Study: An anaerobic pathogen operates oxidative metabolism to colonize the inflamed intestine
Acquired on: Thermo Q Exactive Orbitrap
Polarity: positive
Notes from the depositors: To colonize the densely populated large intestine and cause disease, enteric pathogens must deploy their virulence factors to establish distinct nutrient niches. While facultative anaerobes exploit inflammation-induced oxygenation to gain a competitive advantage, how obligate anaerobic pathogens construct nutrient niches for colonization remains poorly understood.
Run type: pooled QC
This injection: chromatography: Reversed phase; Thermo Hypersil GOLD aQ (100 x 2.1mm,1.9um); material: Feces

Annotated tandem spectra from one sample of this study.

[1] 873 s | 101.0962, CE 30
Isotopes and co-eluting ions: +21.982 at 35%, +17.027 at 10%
55.0546   100 = C4H7+ / 56.9651   19 / 57.0702   14 = C4H9+ / 59.0495   60 = C3H7O+ / 83.0860   97 = C6H11+ / 101.0963   38 = precursor
C6H13O+; most likely C6H12O as [M+H]+. No structure assigned.

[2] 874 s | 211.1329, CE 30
55.0546   40 = C4H7+ / 57.0700   7 = C4H9+ / 67.0543   34 = C5H7+ / 69.0700   35 = C5H9+ / 71.0491   12 = C4H7O+ / 79.0545   5 = C6H7+ / 81.0704   47 = C6H9+ / 83.0860   36 = C6H11+ / 85.0651   9 = C5H9O+ / 91.0545   9 = C7H7+ / 93.0701   15 = C7H9+ / 95.0858   100 = C7H11+ / 97.0647   14 = C6H9O+ / 97.1014   27 = C7H13+ / 105.0698   9 = C8H9+ / 107.0858   10 = C8H11+ / 109.1013   55 = C8H13+ / 111.0437   8 = C6H7O2+ / 111.0806   12 = C7H11O+ / 119.0856   27 = C9H11+ / 121.1012   6 = C9H13+ / 123.0805   38 = C8H11O+ / 123.1168   6 = C9H15+ / 125.0962   9 = C8H13O+ / 133.1013   28 = C10H13+ / 135.1169   8 = C10H15+ / 137.0962   9 = C9H13O+ / 147.1168   15 = C11H15+ / 149.1328   12 = C11H17+ / 151.1118   8 = C10H15O+ / 151.1486   10 / 153.0910   27 = C9H13O2+ / 175.1483   72 / 193.1228   6 = C12H17O2+ / 193.1592   36 / 211.1330   72 = precursor
Ion formula C12H19O3+; adduct and structure open.

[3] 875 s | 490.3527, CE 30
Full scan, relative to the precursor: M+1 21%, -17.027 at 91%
81.9632   8 / 95.0858   9 = C7H11+ / 119.0859   11 = C9H11+ / 121.1015   10 = C9H13+ / 133.1019   9 = C10H13+ / 149.0965   26 = C10H13O+ / 151.8136   8 / 173.1326   10 = C13H17+ / 175.1472   9 / 187.1485   16 = C14H19+ / 191.1436   18 = C13H19O+ / 217.1599   9 / 233.1545   12 = C15H21O2+ / 394.1861   10 / 408.2957   9 / 409.3117   39 = C28H41O2+ / 426.3123   15 = C28H42O3+• / 427.3224   36 = C28H43O3+ / 437.3126   13 = C25H43NO5+• / 455.3164   21 = C29H43O4+ / 473.3272   100 = C29H45O5+
Ion formula C29H48NO5+; adduct and structure open.
